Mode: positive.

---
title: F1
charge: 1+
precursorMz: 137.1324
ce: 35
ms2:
  55.054: 10.1  # C4H7+ loss of C6H10
  56.942: 30.4
  67.054: 30.7  # C5H7+ loss of C5H10
  72.937: 37.7
  79.054: 27.0  # C6H7+ loss of C4H10
  81.070: 100.0  # C6H9+ loss of C4H8
  90.948: 55.7
  91.054: 34.7
  92.058: 23.6
  93.070: 17.1  # C7H9+ loss of C3H8
  95.049: 16.0
  95.085: 89.0  # C7H11+ loss of C3H6
  107.049: 8.4
  109.065: 39.0
  109.101: 11.8  # C8H13+ loss of C2H4
  118.943: 29.9
  120.039: 12.6
  137.133: 34.2  # C10H17+ precursor
ID: The ion is C10H17+. Retention time: 6 s.
Possible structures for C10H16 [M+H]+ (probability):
alpha-Pinene, CC1=CCC2CC1C2(C)C 0.06
Limonene, C=C(C)C1CC=C(C)CC1 0.03
CC1=CCC(C(C)C)C=C1 0.03
none of these 0.88

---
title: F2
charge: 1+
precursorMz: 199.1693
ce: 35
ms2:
  55.054: 64.6  # C4H7+ loss of C8H16O2
  57.070: 35.6  # C4H9+ loss of C8H14O2
  67.054: 47.9  # C5H7+ loss of C7H16O2
  69.070: 33.2  # C5H9+ loss of C7H14O2
  71.049: 34.4  # C4H7O+ loss of C8H16O
  79.054: 34.8  # C6H7+ loss of C6H16O2
  81.070: 99.4  # C6H9+ loss of C6H14O2
  83.085: 27.6  # C6H11+ loss of C6H12O2
  93.070: 44.4  # C7H9+ loss of C5H14O2
  95.085: 55.6  # C7H11+ loss of C5H12O2
  97.065: 30.8  # C6H9O+ loss of C6H14O
  107.085: 37.4  # C8H11+ loss of C4H12O2
  111.080: 24.7  # C7H11O+ loss of C5H12O
  121.101: 33.2  # C9H13+ loss of C3H10O2
  123.117: 21.1  # C9H15+ loss of C3H8O2
  163.148: 32.4  # C12H19+ loss of 2 H2O
  181.159: 30.9  # C12H21O+ loss of H2O
  199.169: 100.0  # C12H23O2+ precursor
ID: The ion is C12H23O2+. Retention time: 8 s.

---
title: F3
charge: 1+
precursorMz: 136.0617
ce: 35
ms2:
  67.029: 1.1  # C3H3N2+ loss of C2H3N3
  72.937: 1.3
  90.948: 0.9
  91.054: 0.9
  92.024: 2.8  # C4H2N3+ loss of CH4N2
  94.040: 3.3  # C4H4N3+ loss of CH2N2
  109.051: 1.2  # C4H5N4+ loss of HCN
  119.035: 19.6  # C5H3N4+ loss of NH3
  136.062: 100.0  # C5H6N5+ precursor
ID: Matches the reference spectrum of Adenine. Formula C5H5N5, ion [M+H]+, structure Nc1ncnc2[nH]cnc12. Retention time: 16 s.

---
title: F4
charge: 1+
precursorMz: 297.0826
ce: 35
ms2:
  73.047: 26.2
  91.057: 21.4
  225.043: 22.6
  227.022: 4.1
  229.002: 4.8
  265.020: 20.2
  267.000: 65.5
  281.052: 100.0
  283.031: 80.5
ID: Not annotated. Retention time: 12 s.

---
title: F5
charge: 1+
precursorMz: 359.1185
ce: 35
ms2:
  69.033: 6.7  # C4H5O+
  73.028: 18.4  # C3H5O2+
  73.047: 36.4
  75.044: 6.4  # C3H7O2+
  85.028: 16.9  # C4H5O2+
  91.057: 38.2
  93.054: 7.6  # C3H9O3+
  97.028: 13.3  # C5H5O2+
  115.039: 44.1  # C5H7O3+
  125.023: 16.2  # C6H5O3+
  133.049: 100.0  # C5H9O4+
  179.055: 57.0  # C6H11O6+ loss of C6H12O6
  287.008: 9.1
  289.005: 13.9
  324.988: 8.4
  341.019: 16.0
  342.998: 6.6
  344.978: 7.8
ID: Lactobionic acid, O=C(O)C(O)C(O)C(OC1OC(CO)C(O)C(O)C1O)C(O)CO or a close isomer (C12H22O12, [M+H]+). Retention time: 63 s.
Possible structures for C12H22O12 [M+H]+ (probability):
Lactobionic acid, O=C(O)C(O)C(O)C(OC1OC(CO)C(O)C(O)C1O)C(O)CO 0.30
melibionic acid, O=C(O)C(O)C(O)C(O)C(O)COC1OC(CO)C(O)C(O)C1O 0.04
none of these 0.66

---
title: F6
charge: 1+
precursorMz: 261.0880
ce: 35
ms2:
  80.948: 0.6
  82.945: 1.4
  84.081: 1.7  # C5H10N+ loss of C3H8NNaO4S
  100.076: 2.2  # C5H10NO+ loss of C3H8NNaO3S
  112.100: 0.7
  128.094: 0.6
  131.118: 0.9  # C6H15N2O+ (piece *N1CCN(CCO)CC1)
  142.948: 0.5
  143.118: 0.8  # C7H15N2O+ (piece *CN1CCN(CCO)CC1)
  157.134: 7.5  # C8H17N2O+ (piece *CCN1CCN(CCO)CC1)
  164.930: 4.6
  174.020: 1.1  # C4H9NNaO3S+ loss of C4H9NO
  186.912: 0.6
  202.886: 2.1
  261.088: 100.0  # C8H18N2NaO4S+ precursor
ID: C8H18N2O4S, seen as [M+Na]+; assigned to 4-(2-Hydroxyethyl)-1-piperazineethanesulfonic acid, O=S(=O)(O)CCN1CCN(CCO)CC1. Retention time: 57 s.
Possible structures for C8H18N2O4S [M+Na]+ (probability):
4-(2-Hydroxyethyl)-1-piperazineethanesulfonic acid, O=S(=O)(O)CCN1CCN(CCO)CC1 0.97
none of these 0.03

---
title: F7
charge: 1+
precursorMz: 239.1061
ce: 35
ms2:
  70.065: 5.5  # C4H8N+ loss of C4H11NO4S
  84.081: 3.4  # C5H10N+ loss of C3H9NO4S
  88.076: 9.3  # C4H10NO+ loss of C4H9NO3S
  97.076: 2.0  # C5H9N2+ loss of C3H10O4S
  99.092: 3.0  # C5H11N2+ loss of C3H8O4S
  100.076: 1.5  # C5H10NO+ loss of C3H9NO3S
  112.100: 4.7
  128.095: 3.7
  131.118: 22.1  # C6H15N2O+ (piece *N1CCN(CCO)CC1)
  143.118: 2.4  # C7H15N2O+ (piece *CN1CCN(CCO)CC1)
  152.038: 8.2  # C4H10NO3S+ loss of C4H9NO
  164.038: 1.2  # C5H10NO3S+ loss of C3H9NO
  164.930: 1.1
  180.904: 9.9
  192.057: 2.4
  221.096: 1.2  # C8H17N2O3S+ loss of H2O
  237.091: 0.9
  239.106: 100.0  # C8H19N2O4S+ precursor
ID: Level 2: 4-(2-Hydroxyethyl)-1-piperazineethanesulfonic acid | C8H18N2O4S | [M+H]+ | C(CN1CCN(CCO)CC1)S(=O)(=O)O. Retention time: 58 s.

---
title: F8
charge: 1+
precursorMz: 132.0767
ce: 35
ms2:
  58.065: 7.6  # C3H8N+ loss of CH2N2O2
  72.044: 4.0
  72.937: 12.4
  86.060: 19.2
  87.055: 4.6  # C3H7N2O+ loss of CH3NO
  90.055: 100.0  # C3H8NO2+ loss of CH2N2
  90.903: 7.4
  90.948: 7.7
  113.964: 5.3
  114.055: 8.6
  132.077: 86.8  # C4H10N3O2+ precursor
ID: Tentative: Creatine (C4H9N3O2, [M+H]+), CN(CC(=O)O)C(=N)N, or a close isomer. Retention time: 66 s.

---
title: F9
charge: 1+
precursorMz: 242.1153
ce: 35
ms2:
  60.081: 5.7  # C3H10N+ loss of C5H11O5P
  75.026: 5.8
  86.096: 46.4  # C5H12N+ loss of C3H9O5P
  93.036: 8.5
  98.984: 7.3  # H4O4P+ loss of C8H17NO
  104.107: 29.8  # C5H14NO+ loss of C3H7O4P
  125.000: 100.0  # C2H6O4P+ loss of C6H15NO
  183.042: 5.5  # C5H12O5P+ loss of C3H9N
  184.073: 22.9  # C5H15NO4P+ loss of C3H6O
  242.116: 88.3  # C8H21NO5P+ precursor
ID: The ion is C8H21NO5P+. Retention time: 70 s.
Possible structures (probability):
C[N+](C)(C)CCOP(=O)(O)OCCCO as [M+H]+ 0.17
CC(O)COP(=O)([O-])OCC[N+](C)(C)C as [M+H]+ (in silico) 0.10
CC(CO)OP(=O)([O-])OCC[N+](C)(C)C as [M+H]+ (in silico) 0.05
none of these 0.68

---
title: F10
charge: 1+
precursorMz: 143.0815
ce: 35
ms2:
  55.054: 58.0  # C4H7+ loss of C2H4N2O2
  59.049: 15.9  # C3H7O+ loss of C3H4N2O
  69.070: 23.6  # C5H9+ loss of CH2N2O2
  71.060: 24.5  # C3H7N2+ loss of C3H4O2
  72.044: 42.2  # C3H6NO+ loss of C3H5NO
  79.054: 16.3
  83.049: 17.0  # C5H7O+ loss of CH4N2O
  83.085: 20.9
  87.092: 100.0  # C4H11N2+ loss of C2O2
  97.007: 11.1
  97.065: 27.8
  97.101: 28.2
  115.050: 14.6  # C4H7N2O2+ loss of C2H4
  115.086: 99.3  # C5H11N2O+ loss of CO
  120.024: 14.1
  125.060: 12.5
  125.096: 23.0
  143.081: 69.3  # C6H11N2O2+ precursor
ID: The ion is C6H11N2O2+. Retention time: 5 s.
Possible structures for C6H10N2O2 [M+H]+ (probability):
piperazine-1,4-dicarbaldehyde, O=CN1CCN(C=O)CC1 0.30
Cyclo(-Ala-Ala), CC1NC(=O)C(C)NC1=O 0.06
3-methyl-2-oxopiperazine-1-carbaldehyde, CC1NCCN(C=O)C1=O 0.04
2-oxo-2-piperazin-1-ylacetaldehyde, O=CC(=O)N1CCNCC1 0.03
1-ethylpiperazine-2,3-dione, CCN1CCNC(=O)C1=O 0.03
none of these 0.54

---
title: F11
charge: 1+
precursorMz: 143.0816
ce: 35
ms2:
  55.018: 6.2  # C3H3O+ loss of C3H8N2O
  55.054: 15.0  # C4H7+ loss of C2H4N2O2
  69.033: 6.2  # C4H5O+ loss of C2H6N2O
  69.070: 6.2  # C5H9+ loss of CH2N2O2
  70.065: 7.7  # C4H8N+ loss of C2H3NO2
  71.060: 11.8  # C3H7N2+ loss of C3H4O2
  72.044: 31.4  # C3H6NO+ loss of C3H5NO
  79.054: 7.5
  83.049: 5.9  # C5H7O+ loss of CH4N2O
  87.092: 100.0  # C4H11N2+ loss of C2O2
  97.028: 6.2  # C5H5O2+ loss of CH6N2
  97.065: 13.9
  97.076: 6.0  # C5H9N2+ loss of CH2O2
  98.060: 6.3  # C5H8NO+ loss of CH3NO
  115.086: 48.0  # C5H11N2O+ loss of CO
  124.937: 27.6
  125.060: 6.2
  143.081: 50.9  # C6H11N2O2+ precursor
ID: The ion is C6H11N2O2+. Retention time: 66 s.
Possible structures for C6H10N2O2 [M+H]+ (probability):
piperazine-1,4-dicarbaldehyde, O=CN1CCN(C=O)CC1 0.30
Cyclo(-Ala-Ala), CC1NC(=O)C(C)NC1=O 0.06
3-methyl-2-oxopiperazine-1-carbaldehyde, CC1NCCN(C=O)C1=O 0.04
2-oxo-2-piperazin-1-ylacetaldehyde, O=CC(=O)N1CCNCC1 0.03
1-ethylpiperazine-2,3-dione, CCN1CCNC(=O)C1=O 0.03
none of these 0.54

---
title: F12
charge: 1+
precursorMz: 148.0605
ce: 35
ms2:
  56.049: 11.5  # C3H6N+ loss of C2H4O4
  84.044: 100.0  # C4H6NO+ loss of CH2O2 + H2O
  102.055: 19.6  # C4H8NO2+ loss of CH2O2
  130.050: 18.2  # C5H8NO3+ loss of H2O
  148.061: 5.3  # C5H10NO4+ precursor
ID: [M+H]+, C5H9NO4, NC(CCC(=O)O)C(=O)O, glutamic acid [level 2]. Retention time: 61 s.

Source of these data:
Organism or sample type: Homo sapiens
Mass spectrometer: Thermo Orbitrap Fusion Lumos Tribrid
Method: reversed-phase positive mode
Material: pre-infusion CD19 CAR-T cells
Clinical group: leukemia
Sample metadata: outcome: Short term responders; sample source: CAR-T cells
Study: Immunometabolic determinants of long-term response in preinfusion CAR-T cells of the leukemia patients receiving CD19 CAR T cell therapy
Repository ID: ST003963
